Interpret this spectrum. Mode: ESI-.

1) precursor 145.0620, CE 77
145.0627 : 997 "C5H9N2O3- (precursor)"
127.0519 : 1000 "C5H7N2O2- (H2O lost)"
109.0417 : 573 "C5H5N2O- (2 H2O lost)"
93.0040 : 474
41.9987 : 811 "CNO-"
-> The ion is C5H9N2O3-. It comes off at 10.1 min.

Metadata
Species: Escherichia coli
Mass spectrometer: Thermo Orbitrap Exploris 240
Dose: 4x MIC
Time: 0 h
Material: bacterial cell pellet
Strain: clinical isolate
Project: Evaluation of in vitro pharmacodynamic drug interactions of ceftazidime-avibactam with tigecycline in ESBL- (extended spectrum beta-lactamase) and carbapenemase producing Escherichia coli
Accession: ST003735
